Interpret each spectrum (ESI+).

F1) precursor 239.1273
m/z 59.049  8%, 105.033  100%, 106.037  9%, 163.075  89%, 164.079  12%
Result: C13H19O4+; most likely C13H18O4 as [M+H]+. No structure assigned. Class: Benzene and substituted derivatives. Estimated probability 0.96. tR 3.6 min.
Peak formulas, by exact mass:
- 59.049: C3H7O+
- 105.033: C7H5O+
- 163.075: C10H11O2+ (C3H8O2 lost)

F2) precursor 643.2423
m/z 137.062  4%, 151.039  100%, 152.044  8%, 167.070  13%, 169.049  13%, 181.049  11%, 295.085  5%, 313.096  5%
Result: The ion is C33H39O13+. Class: Tannins. Estimated probability 0.97. tR 3.1 min.
Peak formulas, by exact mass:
- 151.039: C8H7O3+
- 167.070: C9H11O3+
- 169.049: C8H9O4+
- 181.049: C9H9O4+

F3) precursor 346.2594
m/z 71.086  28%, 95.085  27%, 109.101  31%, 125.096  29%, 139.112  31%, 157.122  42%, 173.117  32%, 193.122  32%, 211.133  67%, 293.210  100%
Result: C18H36NO5+; most likely C18H32O5 as [M+NH4]+. No structure assigned. Estimated probability 0.99. tR 4.0 min.
Peak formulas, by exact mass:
- 71.086: C5H11+
- 95.085: C7H11+
- 109.101: C8H13+
- 139.112: C9H15O+
- 157.122: C9H17O2+
- 173.117: C9H17O3+
- 293.210: C18H29O3+ (2 H2O + NH3 lost)

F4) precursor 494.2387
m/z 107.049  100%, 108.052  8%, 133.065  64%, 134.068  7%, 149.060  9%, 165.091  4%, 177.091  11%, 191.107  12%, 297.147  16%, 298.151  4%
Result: Neutral formula C25H32O9 ([M+NH4]+); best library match 1,7-bis(4-hydroxyphenyl)-5-[(2R,3R,4S,5S,6R)-3,4,5-trihydroxy-6-(hydroxymethyl)oxan-2-yl]oxyheptan-3-one, SMILES O=C(CCc1ccc(O)cc1)CC(CCc1ccc(O)cc1)OC1OC(CO)C(O)C(O)C1O. Stereochemistry is not determined. Compound class: Phenylpropanoids and polyketides > Diarylheptanoids. tR 2.8 min.
Peak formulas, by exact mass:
- 107.049: C7H7O+
- 133.065: C9H9O+
- 149.060: C9H9O2+
- 165.091: C10H13O2+
- 177.091: C11H13O2+
- 191.107: C12H15O2+
- 297.147: C19H21O3+

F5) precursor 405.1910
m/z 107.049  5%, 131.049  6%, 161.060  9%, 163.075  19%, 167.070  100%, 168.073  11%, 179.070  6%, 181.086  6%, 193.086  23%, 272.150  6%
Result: The ion is C22H29O7+. Estimated probability 1.00. tR 2.6 min.
Peak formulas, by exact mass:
- 107.049: C7H7O+
- 131.049: C9H7O+
- 161.060: C10H9O2+
- 163.075: C10H11O2+
- 167.070: C9H11O3+
- 179.070: C10H11O3+
- 181.086: C10H13O3+
- 193.086: C11H13O3+

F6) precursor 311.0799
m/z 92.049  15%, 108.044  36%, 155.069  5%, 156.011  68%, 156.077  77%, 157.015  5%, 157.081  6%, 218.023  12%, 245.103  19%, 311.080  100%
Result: Level 2: Sulfadimethoxine | C12H14N4O4S | [M+H]+ | COc1cc(NS(=O)(=O)c2ccc(N)cc2)nc(OC)n1 Could also be Sulfadoxine (COc1ncnc(NS(=O)(=O)c2ccc(N)cc2)c1OC). (Benzenoids / Benzene and substituted derivatives). tR 3.0 min.
Peak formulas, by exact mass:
- 92.049: C6H6N+
- 108.044: C6H6NO+
- 156.011: C6H6NO2S+
- 156.077: C6H10N3O2+
- 218.023: C6H8N3O4S+ (C6H7N lost)
- 245.103: C12H13N4O2+ (H2O2S lost)
- 311.080: C12H15N4O4S+ precursor

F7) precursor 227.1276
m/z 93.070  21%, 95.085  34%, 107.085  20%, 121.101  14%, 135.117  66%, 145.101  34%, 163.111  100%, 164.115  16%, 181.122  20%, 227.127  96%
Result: The ion is C12H19O4+. Estimated probability 1.00. tR 3.2 min.
Peak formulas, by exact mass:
- 93.070: C7H9+
- 95.085: C7H11+
- 107.085: C8H11+
- 121.101: C9H13+
- 135.117: C10H15+ (C2H4O4 lost)
- 145.101: C11H13+ (CH6O4 lost)
- 163.111: C11H15O+ (CH2O2 + H2O lost)
- 181.122: C11H17O2+ (CH2O2 lost)
- 227.127: C12H19O4+ precursor

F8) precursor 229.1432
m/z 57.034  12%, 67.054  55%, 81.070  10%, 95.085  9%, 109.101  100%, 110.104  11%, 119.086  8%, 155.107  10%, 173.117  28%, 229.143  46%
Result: The ion is C12H21O4+. Estimated probability 1.00. tR 3.6 min.
Peak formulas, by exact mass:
- 57.034: C3H5O+
- 67.054: C5H7+
- 81.070: C6H9+
- 95.085: C7H11+
- 109.101: C8H13+
- 119.086: C9H11+
- 155.107: C9H15O2+ (C3H6O2 lost)
- 173.117: C9H17O3+ (C3H4O lost)
- 229.143: C12H21O4+ precursor

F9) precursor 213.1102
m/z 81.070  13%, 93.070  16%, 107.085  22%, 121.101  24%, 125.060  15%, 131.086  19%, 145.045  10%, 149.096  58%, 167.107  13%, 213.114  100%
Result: The ion is C11H17O4+. Estimated probability 0.99. tR 2.8 min.
Peak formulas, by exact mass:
- 81.070: C6H9+
- 93.070: C7H9+
- 107.085: C8H11+
- 121.101: C9H13+ (C2H4O4 lost)
- 125.060: C7H9O2+ (C4H8O2 lost)
- 131.086: C10H11+ (CH6O4 lost)
- 149.096: C10H13O+ (CH2O2 + H2O lost)
- 167.107: C10H15O2+ (CH2O2 lost)
- 213.114: C11H17O4+ precursor

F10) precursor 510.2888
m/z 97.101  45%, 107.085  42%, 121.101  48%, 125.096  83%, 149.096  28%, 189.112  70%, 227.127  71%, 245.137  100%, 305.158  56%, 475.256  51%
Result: The ion is C23H44NO11+. Estimated probability 1.00. tR 3.5 min.
Peak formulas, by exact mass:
- 97.101: C7H13+
- 107.085: C8H11+
- 121.101: C9H13+
- 149.096: C10H13O+
- 189.112: C9H17O4+
- 227.127: C12H19O4+
- 245.137: C12H21O5+
- 305.158: C14H25O7+
- 475.256: C23H39O10+ (H2O + NH3 lost)

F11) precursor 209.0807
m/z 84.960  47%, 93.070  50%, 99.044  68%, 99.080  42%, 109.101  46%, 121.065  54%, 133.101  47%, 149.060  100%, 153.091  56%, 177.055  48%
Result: The ion is C11H13O4+. Estimated probability 1.00. tR 3.0 min.
Peak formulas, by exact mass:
- 93.070: C7H9+
- 99.044: C5H7O2+
- 109.101: C8H13+ (C3O4 lost)
- 121.065: C8H9O+ (C3H4O3 lost)
- 149.060: C9H9O2+ (C2H4O2 lost)
- 153.091: C9H13O2+ (C2O2 lost)
- 177.055: C10H9O3+ (CH4O lost)

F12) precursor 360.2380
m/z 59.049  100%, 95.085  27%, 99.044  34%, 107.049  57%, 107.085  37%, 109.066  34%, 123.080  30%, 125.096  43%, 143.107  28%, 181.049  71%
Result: The ion is C18H34NO6+. Estimated probability 1.00. tR 3.2 min.
Peak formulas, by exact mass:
- 59.049: C3H7O+
- 95.085: C7H11+
- 99.044: C5H7O2+
- 107.049: C7H7O+
- 107.085: C8H11+
- 143.107: C8H15O2+
- 181.049: C9H9O4+

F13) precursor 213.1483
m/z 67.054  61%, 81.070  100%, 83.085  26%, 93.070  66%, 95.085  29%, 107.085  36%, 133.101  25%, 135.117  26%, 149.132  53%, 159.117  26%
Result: The ion is C12H21O3+. Estimated probability 1.00. tR 3.7 min.
Peak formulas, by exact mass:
- 67.054: C5H7+
- 81.070: C6H9+
- 83.085: C6H11+
- 93.070: C7H9+
- 95.085: C7H11+
- 107.085: C8H11+
- 133.101: C10H13+ (C2H8O3 lost)
- 135.117: C10H15+ (C2H6O3 lost)
- 149.132: C11H17+ (CH2O2 + H2O lost)
- 159.117: C12H15+ (3 H2O lost)

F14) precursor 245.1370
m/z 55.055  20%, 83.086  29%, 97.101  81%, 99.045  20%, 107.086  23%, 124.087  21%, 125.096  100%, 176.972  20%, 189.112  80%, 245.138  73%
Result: The ion is C12H21O5+. Estimated probability 1.00. tR 3.7 min.
Peak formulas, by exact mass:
- 55.055: C4H7+
- 83.086: C6H11+
- 97.101: C7H13+
- 99.045: C5H7O2+
- 107.086: C8H11+
- 189.112: C9H17O4+ (C3H4O lost)
- 245.138: C12H21O5+ precursor

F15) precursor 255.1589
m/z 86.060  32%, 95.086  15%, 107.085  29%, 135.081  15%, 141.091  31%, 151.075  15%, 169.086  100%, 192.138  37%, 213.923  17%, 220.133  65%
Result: The ion is C14H23O4+. Estimated probability 0.99. tR 3.1 min.
Peak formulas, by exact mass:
- 95.086: C7H11+
- 107.085: C8H11+
- 135.081: C9H11O+
- 141.091: C8H13O2+
- 151.075: C9H11O2+
- 169.086: C9H13O3+ (C5H10O lost)

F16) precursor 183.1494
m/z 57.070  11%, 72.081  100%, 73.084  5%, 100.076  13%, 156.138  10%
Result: C10H19N2O+; most likely C10H18N2O as [M+H]+. No structure assigned. Estimated probability 0.97. tR 2.8 min.
Peak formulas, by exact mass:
- 57.070: C4H9+
- 72.081: C4H10N+
- 100.076: C5H10NO+ (C5H9N lost)
- 156.138: C9H18NO+ (HCN lost)

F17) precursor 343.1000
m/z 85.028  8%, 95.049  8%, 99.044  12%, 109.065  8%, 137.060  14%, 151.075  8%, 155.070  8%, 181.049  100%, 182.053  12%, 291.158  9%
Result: The ion is C15H19O9+. Estimated probability 1.00. tR 2.6 min.
Peak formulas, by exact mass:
- 85.028: C4H5O2+
- 95.049: C6H7O+
- 99.044: C5H7O2+
- 109.065: C7H9O+
- 137.060: C8H9O2+
- 151.075: C9H11O2+
- 155.070: C8H11O3+
- 181.049: C9H9O4+

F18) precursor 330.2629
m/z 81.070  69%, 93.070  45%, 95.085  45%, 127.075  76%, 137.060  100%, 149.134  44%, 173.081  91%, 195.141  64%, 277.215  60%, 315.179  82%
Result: The ion is C18H36NO4+. Estimated probability 0.99. tR 3.8 min.
Peak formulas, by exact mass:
- 81.070: C6H9+
- 93.070: C7H9+
- 95.085: C7H11+
- 127.075: C7H11O2+
- 137.060: C8H9O2+
- 173.081: C8H13O4+
- 277.215: C18H29O2+ (2 H2O + NH3 lost)

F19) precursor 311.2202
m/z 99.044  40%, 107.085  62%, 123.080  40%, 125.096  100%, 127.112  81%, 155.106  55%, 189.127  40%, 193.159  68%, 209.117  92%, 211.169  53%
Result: The ion is C18H31O4+. Estimated probability 1.00. tR 3.4 min.
Peak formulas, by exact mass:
- 99.044: C5H7O2+
- 107.085: C8H11+
- 127.112: C8H15O+
- 155.106: C9H15O2+
- 193.159: C13H21O+
- 209.117: C12H17O3+
- 211.169: C13H23O2+

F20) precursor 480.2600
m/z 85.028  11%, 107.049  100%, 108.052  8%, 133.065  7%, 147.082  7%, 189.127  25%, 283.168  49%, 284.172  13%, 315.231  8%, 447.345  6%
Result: [M+NH4]+ of C25H34O8. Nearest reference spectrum 2-[1,7-bis(4-hydroxyphenyl)heptan-3-yloxy]-6-(hydroxymethyl)oxane-3,4,5-triol, OCC1OC(OC(CCCCc2ccc(O)cc2)CCc2ccc(O)cc2)C(O)C(O)C1O; the fit is partial, so an isomer is as likely. tR 3.2 min.
Peak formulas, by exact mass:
- 85.028: C4H5O2+
- 107.049: C7H7O+
- 133.065: C9H9O+
- 189.127: C13H17O+
- 283.168: C19H23O2+

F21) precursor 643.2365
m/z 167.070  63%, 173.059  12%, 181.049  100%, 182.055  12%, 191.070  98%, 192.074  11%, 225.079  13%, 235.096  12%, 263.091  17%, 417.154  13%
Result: C33H38O13, seen as [M+H]+. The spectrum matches HDPP-syringaresinol, COc1cc(C(=O)C(CO)Oc2c(OC)cc(C3OCC4C(c5cc(OC)c(O)c(OC)c5)OCC34)cc2OC)cc(OC)c1O (MSI level 2). tR 3.6 min.
Peak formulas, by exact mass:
- 167.070: C9H11O3+
- 173.059: C11H9O2+
- 181.049: C9H9O4+ from *C(=O)c1cc(OC)c(O)c(OC)c1
- 191.070: C11H11O3+
- 235.096: C13H15O4+
- 263.091: C14H15O5+
- 417.154: C22H25O8+

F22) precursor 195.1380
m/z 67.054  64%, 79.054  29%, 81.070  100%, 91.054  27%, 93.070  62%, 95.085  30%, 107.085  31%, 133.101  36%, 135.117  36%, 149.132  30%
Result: The ion is C12H19O2+. Estimated probability 1.00. tR 3.7 min.
Peak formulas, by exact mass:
- 67.054: C5H7+
- 79.054: C6H7+
- 81.070: C6H9+
- 91.054: C7H7+
- 93.070: C7H9+
- 95.085: C7H11+
- 107.085: C8H11+ (C4H8O2 lost)
- 133.101: C10H13+ (C2H6O2 lost)
- 135.117: C10H15+ (C2H4O2 lost)
- 149.132: C11H17+ (CH2O2 lost)

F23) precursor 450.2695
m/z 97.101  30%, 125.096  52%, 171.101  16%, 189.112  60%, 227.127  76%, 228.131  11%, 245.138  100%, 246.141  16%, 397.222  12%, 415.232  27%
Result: Ion formula probably C21H40NO9+. tR 3.9 min.
Peak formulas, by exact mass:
- 97.101: C7H13+
- 171.101: C9H15O3+
- 189.112: C9H17O4+
- 227.127: C12H19O4+
- 245.138: C12H21O5+
- 397.222: C21H33O7+ (2 H2O + NH3 lost)
- 415.232: C21H35O8+ (H2O + NH3 lost)

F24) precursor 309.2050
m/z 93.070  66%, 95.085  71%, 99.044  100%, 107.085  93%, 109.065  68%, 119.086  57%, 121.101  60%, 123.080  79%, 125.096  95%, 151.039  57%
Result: The ion is C18H29O4+. Estimated probability 1.00. tR 2.9 min.
Peak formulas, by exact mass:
- 93.070: C7H9+
- 95.085: C7H11+
- 99.044: C5H7O2+
- 107.085: C8H11+
- 109.065: C7H9O+
- 119.086: C9H11+
- 121.101: C9H13+
- 151.039: C8H7O3+

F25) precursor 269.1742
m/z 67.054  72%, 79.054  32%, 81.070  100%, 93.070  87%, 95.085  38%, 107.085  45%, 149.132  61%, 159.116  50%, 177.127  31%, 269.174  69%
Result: The ion is C15H25O4+. Estimated probability 1.00. tR 3.5 min.
Peak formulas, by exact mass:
- 67.054: C5H7+
- 79.054: C6H7+
- 81.070: C6H9+
- 93.070: C7H9+
- 95.085: C7H11+
- 107.085: C8H11+
- 149.132: C11H17+
- 159.116: C12H15+
- 177.127: C12H17O+ (C3H8O3 lost)
- 269.174: C15H25O4+ precursor

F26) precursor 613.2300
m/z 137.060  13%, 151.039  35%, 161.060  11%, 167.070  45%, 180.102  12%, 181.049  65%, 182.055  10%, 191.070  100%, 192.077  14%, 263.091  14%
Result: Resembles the [M+H]+ spectrum of HDPP-syringaresinol (COc1cc(C(=O)C(CO)Oc2c(OC)cc(C3OCC4C(c5cc(OC)c(O)c(OC)c5)OCC34)cc2OC)cc(OC)c1O, m/z 643.2385); the precursor differs by -CH2O. 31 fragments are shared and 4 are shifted. Ion C32H37O12+, neutral C32H36O12. The scaffold is a hypothesis. tR 3.6 min.
Peak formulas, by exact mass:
- 137.060: C8H9O2+
- 151.039: C8H7O3+
- 161.060: C10H9O2+
- 167.070: C9H11O3+
- 181.049: C9H9O4+
- 191.070: C11H11O3+
- 192.077: C11H12O3+•
- 263.091: C14H15O5+

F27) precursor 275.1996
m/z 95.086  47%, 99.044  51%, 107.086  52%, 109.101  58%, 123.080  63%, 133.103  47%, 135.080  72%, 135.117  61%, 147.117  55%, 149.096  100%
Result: The ion is C18H27O2+. Estimated probability 1.00. tR 3.0 min.
Peak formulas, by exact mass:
- 95.086: C7H11+
- 99.044: C5H7O2+
- 107.086: C8H11+
- 109.101: C8H13+
- 135.080: C9H11O+
- 135.117: C10H15+
- 147.117: C11H15+
- 149.096: C10H13O+

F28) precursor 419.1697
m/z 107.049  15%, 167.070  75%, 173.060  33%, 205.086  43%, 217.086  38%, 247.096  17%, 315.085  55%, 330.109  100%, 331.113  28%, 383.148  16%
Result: [M+H]+ of C22H26O8. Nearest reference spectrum syringaresinol, Oc1c(OC)cc(C2OCC3C(c4cc(OC)c(O)c(OC)c4)OCC23)cc1OC; the fit is partial, so an isomer is as likely. (Furanoid lignans). tR 2.6 min.
Peak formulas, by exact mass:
- 107.049: C7H7O+
- 167.070: C9H11O3+
- 173.060: C11H9O2+
- 205.086: C12H13O3+
- 217.086: C13H13O3+
- 247.096: C14H15O4+
- 315.085: C17H15O6+
- 330.109: C18H18O6+•
- 383.148: C22H23O6+ (2 H2O lost)

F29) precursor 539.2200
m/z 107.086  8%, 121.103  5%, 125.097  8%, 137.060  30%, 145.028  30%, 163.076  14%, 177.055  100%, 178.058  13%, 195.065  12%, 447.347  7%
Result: No annotation. tR 4.0 min.

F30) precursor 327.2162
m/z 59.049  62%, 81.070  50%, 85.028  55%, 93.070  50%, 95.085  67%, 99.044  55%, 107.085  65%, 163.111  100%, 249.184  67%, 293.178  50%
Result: The ion is C18H31O5+. Estimated probability 0.99. tR 3.6 min.
Peak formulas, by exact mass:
- 59.049: C3H7O+
- 81.070: C6H9+
- 85.028: C4H5O2+
- 93.070: C7H9+
- 95.085: C7H11+
- 99.044: C5H7O2+
- 107.085: C8H11+
- 163.111: C11H15O+
- 249.184: C16H25O2+ (C2H6O3 lost)

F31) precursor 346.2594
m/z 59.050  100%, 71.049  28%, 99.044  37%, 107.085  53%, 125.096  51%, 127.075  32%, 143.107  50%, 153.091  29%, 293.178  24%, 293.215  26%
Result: C18H36NO5+; most likely C18H32O5 as [M+NH4]+. No structure assigned. Estimated probability 0.95. tR 2.9 min.
Peak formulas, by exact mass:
- 59.050: C3H7O+
- 71.049: C4H7O+
- 99.044: C5H7O2+
- 107.085: C8H11+
- 127.075: C7H11O2+
- 143.107: C8H15O2+
- 153.091: C9H13O2+

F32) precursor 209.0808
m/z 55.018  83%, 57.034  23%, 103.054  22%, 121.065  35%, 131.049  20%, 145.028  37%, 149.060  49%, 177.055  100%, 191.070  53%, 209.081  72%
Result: [M+H]+ of C11H12O4. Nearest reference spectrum Sinapaldehyde, COc1cc(C=CC=O)cc(OC)c1O; the fit is partial, so an isomer is as likely. tR 2.6 min.
Peak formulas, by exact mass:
- 55.018: C3H3O+
- 103.054: C8H7+
- 121.065: C8H9O+ (C3H4O3 lost)
- 131.049: C9H7O+ (C2H6O3 lost)
- 145.028: C9H5O2+ (C2H8O2 lost)
- 149.060: C9H9O2+ (C2H4O2 lost)
- 177.055: C10H9O3+ (CH4O lost)
- 191.070: C11H11O3+ (H2O lost)
- 209.081: C11H13O4+ precursor

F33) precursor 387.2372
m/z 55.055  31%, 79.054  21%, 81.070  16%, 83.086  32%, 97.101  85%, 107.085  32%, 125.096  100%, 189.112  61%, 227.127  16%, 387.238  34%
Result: The ion is C20H35O7+. Estimated probability 1.00. tR 3.7 min.
Peak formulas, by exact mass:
- 55.055: C4H7+
- 79.054: C6H7+
- 81.070: C6H9+
- 83.086: C6H11+
- 97.101: C7H13+
- 107.085: C8H11+
- 189.112: C9H17O4+
- 227.127: C12H19O4+
- 387.238: C20H35O7+ precursor

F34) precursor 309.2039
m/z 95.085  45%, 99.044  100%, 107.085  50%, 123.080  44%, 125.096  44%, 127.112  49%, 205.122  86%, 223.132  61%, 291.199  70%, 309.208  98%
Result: The ion is C18H29O4+. Estimated probability 0.99. tR 3.7 min.
Peak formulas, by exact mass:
- 95.085: C7H11+
- 99.044: C5H7O2+
- 107.085: C8H11+
- 127.112: C8H15O+
- 205.122: C13H17O2+
- 223.132: C13H19O3+ (C5H10O lost)
- 309.208: C18H29O4+ precursor

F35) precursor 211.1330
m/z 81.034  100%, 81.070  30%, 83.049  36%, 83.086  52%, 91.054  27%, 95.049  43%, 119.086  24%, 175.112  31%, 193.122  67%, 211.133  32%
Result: The ion is C12H19O3+. Estimated probability 1.00. tR 4.0 min.
Peak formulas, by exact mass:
- 81.034: C5H5O+
- 81.070: C6H9+
- 83.049: C5H7O+
- 83.086: C6H11+
- 91.054: C7H7+
- 95.049: C6H7O+
- 119.086: C9H11+ (C3H8O3 lost)
- 175.112: C12H15O+ (2 H2O lost)
- 193.122: C12H17O2+ (H2O lost)
- 211.133: C12H19O3+ precursor

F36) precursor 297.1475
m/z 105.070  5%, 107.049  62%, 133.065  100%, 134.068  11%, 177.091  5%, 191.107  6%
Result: The ion is C19H21O3+. Estimated probability 1.00. tR 2.8 min.
Peak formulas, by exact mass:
- 105.070: C8H9+
- 107.049: C7H7O+
- 133.065: C9H9O+
- 177.091: C11H13O2+
- 191.107: C12H15O2+

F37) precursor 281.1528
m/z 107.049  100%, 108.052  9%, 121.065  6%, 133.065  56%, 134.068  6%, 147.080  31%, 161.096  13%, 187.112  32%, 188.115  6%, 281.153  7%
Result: The ion is C19H21O2+. Estimated probability 0.98. tR 2.7 min.
Peak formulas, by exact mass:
- 107.049: C7H7O+
- 121.065: C8H9O+
- 133.065: C9H9O+
- 147.080: C10H11O+
- 161.096: C11H13O+
- 187.112: C13H15O+ (C6H6O lost)
- 281.153: C19H21O2+ precursor

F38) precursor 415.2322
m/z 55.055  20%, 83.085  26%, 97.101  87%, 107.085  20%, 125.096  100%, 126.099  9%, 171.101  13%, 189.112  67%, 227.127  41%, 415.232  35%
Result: The ion is C21H35O8+. Estimated probability 0.94. tR 3.9 min.
Peak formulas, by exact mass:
- 55.055: C4H7+
- 83.085: C6H11+
- 97.101: C7H13+
- 107.085: C8H11+
- 171.101: C9H15O3+
- 189.112: C9H17O4+
- 227.127: C12H19O4+
- 415.232: C21H35O8+ precursor

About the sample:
Sample origin: Homo sapiens
Mass spectrometer: Q Exactive
Preparation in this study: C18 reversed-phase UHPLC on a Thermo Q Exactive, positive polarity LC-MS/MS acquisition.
Material: feces
Method: C18 RP-UHPLC, positive mode, Q Exactive
Dataset: ONR HumanStudy
